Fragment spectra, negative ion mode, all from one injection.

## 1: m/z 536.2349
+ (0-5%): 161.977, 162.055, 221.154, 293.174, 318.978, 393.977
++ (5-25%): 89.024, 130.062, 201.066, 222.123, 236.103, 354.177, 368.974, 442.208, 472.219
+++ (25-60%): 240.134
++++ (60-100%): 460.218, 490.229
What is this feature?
Composition C24H34N5O9-; not identified further. Confidence 1.00. Eluted at 100 s. Collision energy 35.
Peak formulas, by exact mass: 89.024 = C3H5O3-; 130.062 = C4H8N3O2-; 162.055 = C9H8NO2-; 201.066 = C11H9N2O2-; 222.123 = C11H16N3O2-; 236.103 = C11H14N3O3-; 240.134 = C11H18N3O3-; 460.218 = C22H30N5O6-; 472.219 = C23H30N5O6-; 490.229 = C23H32N5O7-

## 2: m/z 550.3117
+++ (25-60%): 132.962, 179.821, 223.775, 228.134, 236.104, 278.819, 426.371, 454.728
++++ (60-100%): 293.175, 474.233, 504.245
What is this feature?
No confident match or formula. Eluted at 103 s. Collision energy 35.

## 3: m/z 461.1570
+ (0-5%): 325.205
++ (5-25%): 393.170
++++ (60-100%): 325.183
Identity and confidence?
No annotation. Eluted at 110 s. Collision energy 35.

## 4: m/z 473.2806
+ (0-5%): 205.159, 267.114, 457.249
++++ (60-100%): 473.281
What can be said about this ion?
Composition C28H42O4P-; not identified further. Confidence 0.99. Eluted at 123 s. Collision energy 35.
Peak formulas, by exact mass: 205.159 = C14H21O-; 267.114 = C14H20O3P-; 457.249 = C27H38O4P-; 473.281 = precursor

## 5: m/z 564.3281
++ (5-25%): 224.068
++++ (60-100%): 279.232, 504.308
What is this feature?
[M+HCOO]- of LPC 18:2, C26H50NO7P (rule-based lipid annotation). Eluted at 133 s. Collision energy 35.
Peak formulas, by exact mass: 224.068 = C7H15NO5P-; 279.232 = C18H31O2-; 504.308 = C25H47NO7P-

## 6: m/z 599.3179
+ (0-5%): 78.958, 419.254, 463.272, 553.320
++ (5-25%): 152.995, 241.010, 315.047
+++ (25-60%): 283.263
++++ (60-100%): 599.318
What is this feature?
Fragments are those of a lysophosphatidylinositol. Mass fits LPI 18:0, C27H53O12P, as [M-H]-. Branching and the place of the chain on the backbone are not determined. Eluted at 137 s. Collision energy 35.
Peak formulas, by exact mass: 78.958 = O3P-; 152.995 = C3H6O5P-; 241.010 = C6H10O8P-; 283.263 = C18H35O2-; 419.254 = C21H40O6P-; 463.272 = C26H39O7-; 599.318 = precursor

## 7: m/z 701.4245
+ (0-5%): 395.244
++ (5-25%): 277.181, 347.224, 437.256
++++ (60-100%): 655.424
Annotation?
Composition C40H61O10-; not identified further. Confidence 0.98. Eluted at 145 s. Collision energy 35.
Peak formulas, by exact mass: 277.181 = C17H25O3-; 347.224 = C21H31O4-; 437.256 = C24H37O7-; 655.424 = C39H59O8-

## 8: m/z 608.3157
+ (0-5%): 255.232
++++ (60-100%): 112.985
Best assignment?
Composition C26H52NNaO11P-; not identified further. Another ion of the same compound would help confirm this. Confidence 0.96. Eluted at 145 s. Collision energy 35.
Peak formulas, by exact mass: 112.985 = C2H2NaO4-

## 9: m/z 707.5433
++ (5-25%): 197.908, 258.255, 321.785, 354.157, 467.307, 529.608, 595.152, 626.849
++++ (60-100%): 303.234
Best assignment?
No confident match or formula. Eluted at 147 s. Collision energy 35.

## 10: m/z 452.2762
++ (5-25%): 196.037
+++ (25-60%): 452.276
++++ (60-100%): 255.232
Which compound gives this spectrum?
lysophosphatidylethanolamine; LPE 16:0; C21H44NO7P; [M-H]-. Branching and the place of the chain on the backbone are not determined. Eluted at 147 s. Collision energy 35.
Peak formulas, by exact mass: 196.037 = C5H11NO5P-; 255.232 = C16H31O2-; 452.276 = precursor

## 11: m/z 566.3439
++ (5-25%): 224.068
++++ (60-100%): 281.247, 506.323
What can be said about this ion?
Level 3: LPC 18:1 | C26H52NO7P | [M+HCOO]-. Double-bond position and branching are not determined. Eluted at 148 s. Collision energy 35.
Peak formulas, by exact mass: 224.068 = C7H15NO5P-; 281.247 = C18H33O2-; 506.323 = C25H49NO7P-

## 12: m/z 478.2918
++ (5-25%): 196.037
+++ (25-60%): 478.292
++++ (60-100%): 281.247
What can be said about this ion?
[M-H]- of LPE 18:1, C23H46NO7P (rule-based lipid annotation). Eluted at 149 s. Collision energy 35.
Peak formulas, by exact mass: 196.037 = C5H11NO5P-; 281.247 = C18H33O2-; 478.292 = precursor

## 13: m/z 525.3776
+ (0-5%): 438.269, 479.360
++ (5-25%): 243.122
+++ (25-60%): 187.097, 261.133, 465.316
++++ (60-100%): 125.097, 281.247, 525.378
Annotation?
Composition C30H53O7-; not identified further. Confidence 0.96. Eluted at 156 s. Collision energy 35.
Peak formulas, by exact mass: 125.097 = C8H13O-; 187.097 = C9H15O4-; 243.122 = C12H19O5-; 261.133 = C12H21O6-; 281.247 = C18H33O2-; 465.316 = C27H45O6-; 525.378 = precursor

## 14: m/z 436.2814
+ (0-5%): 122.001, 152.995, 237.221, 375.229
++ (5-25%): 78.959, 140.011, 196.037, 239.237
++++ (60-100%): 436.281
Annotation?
Composition C21H43NO6P-; not identified further. Confidence 1.00. Eluted at 158 s. Collision energy 35.
Peak formulas, by exact mass: 78.959 = O3P-; 122.001 = C2H5NO3P-; 140.011 = C2H7NO4P-; 152.995 = C3H6O5P-; 196.037 = C5H11NO5P-; 237.221 = C16H29O-; 239.237 = C16H31O-; 375.229 = C19H36O5P-; 436.281 = precursor

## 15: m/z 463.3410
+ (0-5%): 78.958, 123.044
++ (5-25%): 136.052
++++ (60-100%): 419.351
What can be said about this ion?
Composition C28H47O5-; not identified further. Confidence 0.98. Eluted at 158 s. Collision energy 35.
Peak formulas, by exact mass: 123.044 = C7H7O2-; 419.351 = C27H47O3-

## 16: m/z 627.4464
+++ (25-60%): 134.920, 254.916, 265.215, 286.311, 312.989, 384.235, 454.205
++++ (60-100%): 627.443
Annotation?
Not annotated. Eluted at 158 s. Collision energy 35.

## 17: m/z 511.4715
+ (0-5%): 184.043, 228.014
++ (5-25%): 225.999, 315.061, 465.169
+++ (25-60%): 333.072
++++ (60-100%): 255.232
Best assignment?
Composition C32H63O4-; not identified further. Confidence 0.97. Eluted at 169 s. Collision energy 35.
Peak formulas, by exact mass: 255.232 = C16H31O2-

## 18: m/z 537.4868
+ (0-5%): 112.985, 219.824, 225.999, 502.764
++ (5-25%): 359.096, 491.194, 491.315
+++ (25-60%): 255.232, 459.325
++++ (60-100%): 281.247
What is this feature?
Composition C34H65O4-; not identified further. Confidence 1.00. Eluted at 172 s. Collision energy 35.
Peak formulas, by exact mass: 255.232 = C16H31O2-; 281.247 = C18H33O2-

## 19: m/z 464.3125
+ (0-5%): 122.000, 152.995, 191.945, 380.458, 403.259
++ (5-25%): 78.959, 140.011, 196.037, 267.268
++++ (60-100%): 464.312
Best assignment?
Composition C23H47NO6P-; not identified further. Confidence 1.00. Eluted at 185 s. Collision energy 35.
Peak formulas, by exact mass: 78.959 = O3P-; 140.011 = C2H7NO4P-; 152.995 = C3H6O5P-; 196.037 = C5H11NO5P-; 267.268 = C18H35O-; 403.259 = C21H40O5P-; 464.312 = precursor

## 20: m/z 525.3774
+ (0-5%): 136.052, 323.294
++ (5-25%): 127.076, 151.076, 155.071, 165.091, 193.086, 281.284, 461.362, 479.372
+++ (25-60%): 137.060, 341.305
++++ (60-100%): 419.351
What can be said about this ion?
Composition C30H53O7-; not identified further. Confidence 0.99. Eluted at 202 s. Collision energy 35.
Peak formulas, by exact mass: 127.076 = C7H11O2-; 137.060 = C8H9O2-; 151.076 = C9H11O2-; 155.071 = C8H11O3-; 165.091 = C10H13O2-; 193.086 = C11H13O3-; 281.284 = C19H37O-; 323.294 = C21H39O2-; 341.305 = C21H41O3-; 419.351 = C27H47O3-; 461.362 = C29H49O4-; 479.372 = C29H51O5-

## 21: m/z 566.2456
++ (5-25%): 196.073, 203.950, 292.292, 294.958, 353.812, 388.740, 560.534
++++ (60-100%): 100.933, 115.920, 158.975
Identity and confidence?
No annotation. Eluted at 238 s. Collision energy 35.

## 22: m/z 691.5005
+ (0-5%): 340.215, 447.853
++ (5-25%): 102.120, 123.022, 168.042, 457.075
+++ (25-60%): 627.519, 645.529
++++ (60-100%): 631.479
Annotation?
SM 30:1;O2, C35H71N2O6P, [M+HCOO]-; sphingomyelin by its class-specific fragments. Only the total of carbons and double bonds is known. Eluted at 254 s. Collision energy 35.
Peak formulas, by exact mass: 168.042 = C4H11NO4P-; 631.479 = C34H68N2O6P-

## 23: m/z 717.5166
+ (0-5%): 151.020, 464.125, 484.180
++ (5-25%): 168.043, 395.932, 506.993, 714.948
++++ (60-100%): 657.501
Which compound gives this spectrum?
Level 3: SM 32:2;O2 | C37H73N2O6P | [M+HCOO]-. Only the total of carbons and double bonds is known. Eluted at 261 s. Collision energy 35.

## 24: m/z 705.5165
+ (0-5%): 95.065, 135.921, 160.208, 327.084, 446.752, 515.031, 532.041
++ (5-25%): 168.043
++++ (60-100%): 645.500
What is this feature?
SM 31:1;O2, C36H73N2O6P, [M+HCOO]-; sphingomyelin by its class-specific fragments. Eluted at 284 s. Collision energy 35.

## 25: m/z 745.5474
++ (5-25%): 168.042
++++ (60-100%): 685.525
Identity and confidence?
Lipid SM 34:2;O2 (C39H77N2O6P, [M+HCOO]-); chains and positions are not fixed. Confidence 0.95. Eluted at 327 s. Collision energy 35.
Peak formulas, by exact mass: 168.042 = C4H11NO4P-; 685.525 = C38H74N2O6P-

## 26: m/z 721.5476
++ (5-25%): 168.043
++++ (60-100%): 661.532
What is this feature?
sphingomyelin; SM 32:0;O2; C37H77N2O6P; [M+HCOO]-. Only the total of carbons and double bonds is known. Eluted at 344 s. Collision energy 35.

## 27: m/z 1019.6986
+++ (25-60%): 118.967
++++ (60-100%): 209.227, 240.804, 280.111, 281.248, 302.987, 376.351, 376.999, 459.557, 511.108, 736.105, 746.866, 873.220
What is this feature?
Unknown. Eluted at 361 s. Collision energy 35.

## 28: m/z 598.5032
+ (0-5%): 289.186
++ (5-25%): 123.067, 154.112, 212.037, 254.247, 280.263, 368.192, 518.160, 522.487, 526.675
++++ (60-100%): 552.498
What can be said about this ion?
Composition C35H68NO6-; not identified further. Confidence 1.00. Eluted at 367 s. Collision energy 35.
Peak formulas, by exact mass: 254.247 = C16H32NO-; 280.263 = C18H34NO-; 522.487 = C33H64NO3-; 552.498 = C34H66NO4-

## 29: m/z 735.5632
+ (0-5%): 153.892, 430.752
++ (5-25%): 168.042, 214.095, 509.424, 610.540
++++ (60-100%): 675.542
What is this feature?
Fragments are those of a sphingomyelin. Mass fits SM 33:0;O2, C38H79N2O6P, as [M+HCOO]-. Only the total of carbons and double bonds is known. Eluted at 380 s. Collision energy 35.
Peak formulas, by exact mass: 168.042 = C4H11NO4P-; 610.540 = C37H72NO5-; 675.542 = C37H76N2O6P-

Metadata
Organism or sample type: Homo sapiens
MS platform: Obitrap ID-X Tribrid
Decomposition stage: Fresh
Clinical group: deceased body donor
Time: 2-10 days (fresh, pre-placement)
Method: HILIC, negative ESI, metabolomics
Material: tibial bone
Study: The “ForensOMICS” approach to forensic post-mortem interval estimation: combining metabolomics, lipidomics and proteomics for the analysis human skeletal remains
